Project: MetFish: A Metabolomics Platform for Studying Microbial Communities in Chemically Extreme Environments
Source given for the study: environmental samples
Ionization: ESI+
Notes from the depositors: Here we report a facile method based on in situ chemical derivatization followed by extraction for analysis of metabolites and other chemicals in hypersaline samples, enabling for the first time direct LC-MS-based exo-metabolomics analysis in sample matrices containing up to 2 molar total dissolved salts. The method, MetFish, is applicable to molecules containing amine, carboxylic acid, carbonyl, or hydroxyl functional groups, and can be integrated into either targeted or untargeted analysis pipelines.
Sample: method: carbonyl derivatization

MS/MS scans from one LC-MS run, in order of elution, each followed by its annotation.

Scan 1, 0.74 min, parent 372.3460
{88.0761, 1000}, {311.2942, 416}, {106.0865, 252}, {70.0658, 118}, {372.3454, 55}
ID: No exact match. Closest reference: Lauryl diethanolamide, CCCCCCCCCCCC(=O)N(CCO)CCO ([M+H]+ 288.2533), shifted by +84.0939 (+C6H12). Likely C22H45NO3, observed as [M+H]+. Most simply C6H12 more (longer chain), position undetermined. Treat the relationship as a lead only.
Peak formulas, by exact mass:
- 70.0658 C4H8N+
- 88.0761 C4H10NO+
- 106.0865 C4H12NO2+
- 311.2942 C20H39O2+ loss of C2H7NO
- 372.3454 precursor

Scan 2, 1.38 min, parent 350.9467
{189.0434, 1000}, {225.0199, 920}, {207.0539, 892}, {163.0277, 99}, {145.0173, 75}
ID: Unknown.

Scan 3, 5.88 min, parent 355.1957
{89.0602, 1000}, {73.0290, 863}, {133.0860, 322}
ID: Likely formula C15H30O9 ([M+H]+, ion C15H31O9+). Likely class: Carboxylic acids and derivatives.
Ranked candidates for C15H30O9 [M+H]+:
- O=COCCOCCOCCOCCOCCOCCOCCO (in silico) 22%
- none of these 78%
Peak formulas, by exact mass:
- 73.0290 C3H5O2+
- 89.0602 C4H9O2+
- 133.0860 C6H13O3+

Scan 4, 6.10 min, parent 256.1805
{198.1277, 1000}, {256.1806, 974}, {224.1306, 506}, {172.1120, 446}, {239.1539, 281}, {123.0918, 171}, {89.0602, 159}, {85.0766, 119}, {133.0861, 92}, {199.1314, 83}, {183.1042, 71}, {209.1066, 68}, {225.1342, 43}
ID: Likely formula C16H21N3 ([M+H]+, ion C16H22N3+).
Peak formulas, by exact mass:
- 85.0766 C4H9N2+
- 123.0918 C7H11N2+
- 172.1120 C12H14N+ loss of C4H8N2
- 198.1277 C14H16N+ loss of C2H6N2
- 239.1539 C16H19N2+ loss of NH3
- 256.1806 precursor

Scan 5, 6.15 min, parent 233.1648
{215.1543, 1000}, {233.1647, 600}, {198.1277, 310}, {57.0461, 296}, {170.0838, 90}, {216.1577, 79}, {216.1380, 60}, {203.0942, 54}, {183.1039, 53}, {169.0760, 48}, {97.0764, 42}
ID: Likely formula C14H20N2O ([M+H]+, ion C14H21N2O+).
Peak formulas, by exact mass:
- 57.0461 C2H5N2+
- 97.0764 C5H9N2+
- 198.1277 C14H16N+ loss of H2O + NH3
- 215.1543 C14H19N2+ loss of H2O
- 216.1380 C14H18NO+ loss of NH3
- 233.1647 precursor

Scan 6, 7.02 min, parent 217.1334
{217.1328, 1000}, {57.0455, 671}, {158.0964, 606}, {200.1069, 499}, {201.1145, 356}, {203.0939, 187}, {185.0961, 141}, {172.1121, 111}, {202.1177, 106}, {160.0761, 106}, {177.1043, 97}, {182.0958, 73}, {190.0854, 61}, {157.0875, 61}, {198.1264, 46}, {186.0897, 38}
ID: Likely formula C13H16N2O ([M+H]+, ion C13H17N2O+).
Peak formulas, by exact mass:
- 57.0455 C2H5N2+
- 158.0964 C11H12N+ loss of C2H5NO
- 160.0761 C10H10NO+ loss of C3H7N
- 172.1121 C12H14N+ loss of CH3NO
- 177.1043 C10H13N2O+ loss of C3H4
- 182.0958 C13H12N+ loss of H2O + NH3
- 200.1069 C13H14NO+ loss of NH3
- 217.1328 precursor

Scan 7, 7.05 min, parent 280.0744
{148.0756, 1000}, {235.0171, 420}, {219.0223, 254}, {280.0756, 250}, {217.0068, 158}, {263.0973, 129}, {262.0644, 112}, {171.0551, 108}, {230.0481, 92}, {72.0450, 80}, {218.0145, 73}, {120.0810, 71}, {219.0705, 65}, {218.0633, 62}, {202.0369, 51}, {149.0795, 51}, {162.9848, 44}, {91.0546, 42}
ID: Likely formula C12H13N3O3S ([M+H]+, ion C12H14N3O3S+).
Peak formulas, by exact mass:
- 72.0450 C3H6NO+
- 91.0546 C7H7+
- 120.0810 C8H10N+
- 148.0756 C9H10NO+
- 171.0551 C10H7N2O+
- 219.0223 C10H7N2O2S+ loss of C2H7NO
- 235.0171 C10H7N2O3S+ loss of C2H7N
- 262.0644 C12H12N3O2S+ loss of H2O
- 280.0756 precursor

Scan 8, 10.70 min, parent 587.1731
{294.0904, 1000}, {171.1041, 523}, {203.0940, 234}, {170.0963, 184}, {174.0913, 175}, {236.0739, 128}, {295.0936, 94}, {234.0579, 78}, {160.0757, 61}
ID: The ion is C26H31N6O6S2+. Likely class: Naphthalenes.
Peak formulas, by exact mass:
- 160.0757 C10H10NO+
- 170.0963 C12H12N+

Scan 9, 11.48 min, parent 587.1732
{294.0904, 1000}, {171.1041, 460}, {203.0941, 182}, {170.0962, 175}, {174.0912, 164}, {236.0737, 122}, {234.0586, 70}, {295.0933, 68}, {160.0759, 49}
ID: The ion is C26H31N6O6S2+. Likely class: Naphthalenes.
Peak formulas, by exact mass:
- 160.0759 C10H10NO+
- 170.0962 C12H12N+
- 234.0586 C12H12NO2S+

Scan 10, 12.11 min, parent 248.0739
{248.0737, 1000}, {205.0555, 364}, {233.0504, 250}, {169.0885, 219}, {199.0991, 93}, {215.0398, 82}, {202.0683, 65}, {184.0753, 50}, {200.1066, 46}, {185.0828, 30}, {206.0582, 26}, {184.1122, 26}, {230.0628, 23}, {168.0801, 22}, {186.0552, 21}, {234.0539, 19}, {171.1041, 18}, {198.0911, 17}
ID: The ion is C13H14NO2S+.
Peak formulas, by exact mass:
- 168.0801 C12H10N+ loss of CH4O2S
- 184.0753 C12H10NO+ loss of CH4OS
- 184.1122 C13H14N+ loss of O2S
- 186.0552 C11H8NO2+ loss of C2H6S
- 198.0911 C13H12NO+ loss of H2OS
- 200.1066 C13H14NO+ loss of OS
- 202.0683 C12H12NS+ loss of CH2O2
- 230.0628 C13H12NOS+ loss of H2O
- 248.0737 precursor

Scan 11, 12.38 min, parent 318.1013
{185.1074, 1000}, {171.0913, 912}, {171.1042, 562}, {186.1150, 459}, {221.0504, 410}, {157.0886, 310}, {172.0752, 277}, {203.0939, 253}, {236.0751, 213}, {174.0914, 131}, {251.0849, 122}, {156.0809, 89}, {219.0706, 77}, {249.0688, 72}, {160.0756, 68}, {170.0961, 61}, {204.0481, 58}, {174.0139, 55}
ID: Likely formula C14H15N5O2S ([M+H]+, ion C14H16N5O2S+). Likely class: Naphthalenes.
Peak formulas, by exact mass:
- 156.0809 C11H10N+
- 160.0756 C10H10NO+
- 170.0961 C12H12N+
- 172.0752 C11H10NO+
- 185.1074 C12H13N2+
- 203.0939 C10H11N4O+
- 204.0481 C11H10NOS+
- 219.0706 C10H11N4S+ loss of C4H5NO2
- 221.0504 C9H9N4OS+ loss of C5H7NO
- 249.0688 C12H13N2O2S+ loss of C2H3N3
- 251.0849 C12H15N2O2S+ loss of C2HN3

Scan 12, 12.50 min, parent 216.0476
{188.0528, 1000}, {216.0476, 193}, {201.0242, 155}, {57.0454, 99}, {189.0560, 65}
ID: Best ion formula, uncertain: C12H10NOS+.
Peak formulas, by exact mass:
- 188.0528 C11H10NS+ loss of CO
- 216.0476 precursor

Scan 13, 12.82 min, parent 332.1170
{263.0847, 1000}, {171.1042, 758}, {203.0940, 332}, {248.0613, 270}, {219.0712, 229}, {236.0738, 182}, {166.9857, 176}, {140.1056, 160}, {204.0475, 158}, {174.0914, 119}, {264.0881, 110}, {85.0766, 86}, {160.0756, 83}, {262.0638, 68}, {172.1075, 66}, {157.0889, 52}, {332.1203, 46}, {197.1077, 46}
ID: Likely formula C15H17N5O2S ([M+H]+, ion C15H18N5O2S+). Likely class: Naphthalenes.
Peak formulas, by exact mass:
- 85.0766 C4H9N2+
- 160.0756 C10H10NO+
- 197.1077 C13H13N2+
- 203.0940 C10H11N4O+
- 204.0475 C11H10NOS+
- 219.0712 C10H11N4S+
- 248.0613 C10H10N5OS+ loss of C5H8O
- 262.0638 C12H12N3O2S+ loss of C3H6N2
- 263.0847 C13H15N2O2S+ loss of C2H3N3
- 332.1203 precursor

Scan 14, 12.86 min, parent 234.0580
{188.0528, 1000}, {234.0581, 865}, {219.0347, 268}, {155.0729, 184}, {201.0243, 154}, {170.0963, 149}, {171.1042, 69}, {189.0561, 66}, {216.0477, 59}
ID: Likely formula C12H11NO2S ([M+H]+, ion C12H12NO2S+).
Ranked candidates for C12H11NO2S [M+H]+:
- Chuangxinmycin, CC1c2c[nH]c3cccc(c23)SC1C(=O)O 18%
- none of these 82%
Peak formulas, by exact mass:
- 170.0963 C12H12N+ loss of O2S
- 188.0528 C11H10NS+ loss of CH2O2
- 216.0477 C12H10NOS+ loss of H2O
- 234.0581 precursor

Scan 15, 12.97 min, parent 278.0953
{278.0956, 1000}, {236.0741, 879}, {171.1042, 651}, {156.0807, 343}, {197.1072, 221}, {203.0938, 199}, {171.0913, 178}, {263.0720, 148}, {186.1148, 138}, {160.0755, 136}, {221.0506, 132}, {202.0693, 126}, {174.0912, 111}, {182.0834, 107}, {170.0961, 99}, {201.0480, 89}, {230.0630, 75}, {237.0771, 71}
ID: Likely formula C13H15N3O2S ([M+H]+, ion C13H16N3O2S+). Likely class: Naphthalenes.
Peak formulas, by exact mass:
- 156.0807 C11H10N+
- 160.0755 C10H10NO+
- 170.0961 C12H12N+
- 197.1072 C13H13N2+ loss of H3NO2S
- 201.0480 C11H9N2S+ loss of C2H7NO2
- 202.0693 C12H12NS+ loss of CH4N2O2
- 278.0956 precursor

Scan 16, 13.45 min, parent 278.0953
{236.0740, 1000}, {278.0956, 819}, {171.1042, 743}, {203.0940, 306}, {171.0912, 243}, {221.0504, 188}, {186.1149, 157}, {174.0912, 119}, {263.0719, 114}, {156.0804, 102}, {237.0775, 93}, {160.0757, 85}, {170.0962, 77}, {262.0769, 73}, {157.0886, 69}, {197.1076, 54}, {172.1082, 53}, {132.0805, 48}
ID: Likely formula C13H15N3O2S ([M+H]+, ion C13H16N3O2S+). Likely class: Naphthalenes.
Peak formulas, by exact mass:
- 132.0805 C9H10N+
- 156.0804 C11H10N+
- 160.0757 C10H10NO+
- 170.0962 C12H12N+
- 197.1076 C13H13N2+ loss of H3NO2S
- 278.0956 precursor

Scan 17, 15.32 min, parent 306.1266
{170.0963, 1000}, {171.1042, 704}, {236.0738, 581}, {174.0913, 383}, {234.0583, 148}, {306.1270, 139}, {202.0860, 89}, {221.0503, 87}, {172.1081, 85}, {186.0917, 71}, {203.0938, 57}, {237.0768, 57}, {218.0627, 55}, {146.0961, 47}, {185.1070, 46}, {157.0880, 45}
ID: Likely formula C15H19N3O2S ([M+H]+, ion C15H20N3O2S+). Likely class: Naphthalenes.
Peak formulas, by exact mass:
- 146.0961 C10H12N+
- 170.0963 C12H12N+
- 185.1070 C12H13N2+
- 186.0917 C12H12NO+
- 202.0860 C12H12NO2+
- 218.0627 C12H12NOS+ loss of C3H8N2O
- 234.0583 C12H12NO2S+ loss of C3H8N2
- 306.1270 precursor

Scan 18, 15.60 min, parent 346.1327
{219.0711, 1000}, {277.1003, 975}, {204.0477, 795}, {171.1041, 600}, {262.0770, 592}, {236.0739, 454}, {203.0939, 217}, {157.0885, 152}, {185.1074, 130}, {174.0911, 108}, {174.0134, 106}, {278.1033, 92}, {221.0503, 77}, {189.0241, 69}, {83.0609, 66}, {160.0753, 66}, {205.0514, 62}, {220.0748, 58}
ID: Likely formula C16H19N5O2S ([M+H]+, ion C16H20N5O2S+).
Peak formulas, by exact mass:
- 83.0609 C4H7N2+
- 160.0753 C10H10NO+
- 185.1074 C12H13N2+
- 189.0241 C8H5N4S+
- 203.0939 C10H11N4O+
- 204.0477 C11H10NOS+
- 219.0711 C10H11N4S+
- 221.0503 C9H9N4OS+
- 262.0770 C11H12N5OS+ loss of C5H8O
- 277.1003 C14H17N2O2S+ loss of C2H3N3

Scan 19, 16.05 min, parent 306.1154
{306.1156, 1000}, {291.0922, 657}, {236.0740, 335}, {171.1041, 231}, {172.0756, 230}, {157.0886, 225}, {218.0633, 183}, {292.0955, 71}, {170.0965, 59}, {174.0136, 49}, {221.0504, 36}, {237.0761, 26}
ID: Likely formula C16H19NO3S ([M+H]+, ion C16H20NO3S+). Likely class: Naphthalenes.
Ranked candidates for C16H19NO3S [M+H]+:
- CC(=O)CCS(=O)(=O)c1cccc2c(N(C)C)cccc12 (in silico) 22%
- none of these 78%
Peak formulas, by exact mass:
- 170.0965 C12H12N+
- 172.0756 C11H10NO+
- 218.0633 C12H12NOS+ loss of C4H8O2
- 306.1156 precursor

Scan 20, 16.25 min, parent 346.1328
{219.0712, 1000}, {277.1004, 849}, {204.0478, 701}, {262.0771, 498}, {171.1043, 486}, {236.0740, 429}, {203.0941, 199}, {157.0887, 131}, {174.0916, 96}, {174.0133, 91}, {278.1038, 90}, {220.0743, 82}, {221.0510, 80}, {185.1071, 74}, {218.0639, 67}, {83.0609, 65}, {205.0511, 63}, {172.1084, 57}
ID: Likely formula C16H19N5O2S ([M+H]+, ion C16H20N5O2S+).
Peak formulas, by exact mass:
- 83.0609 C4H7N2+
- 185.1071 C12H13N2+
- 203.0941 C10H11N4O+
- 204.0478 C11H10NOS+
- 218.0639 C12H12NOS+
- 219.0712 C10H11N4S+
- 221.0510 C9H9N4OS+
- 262.0771 C11H12N5OS+ loss of C5H8O
- 277.1004 C14H17N2O2S+ loss of C2H3N3
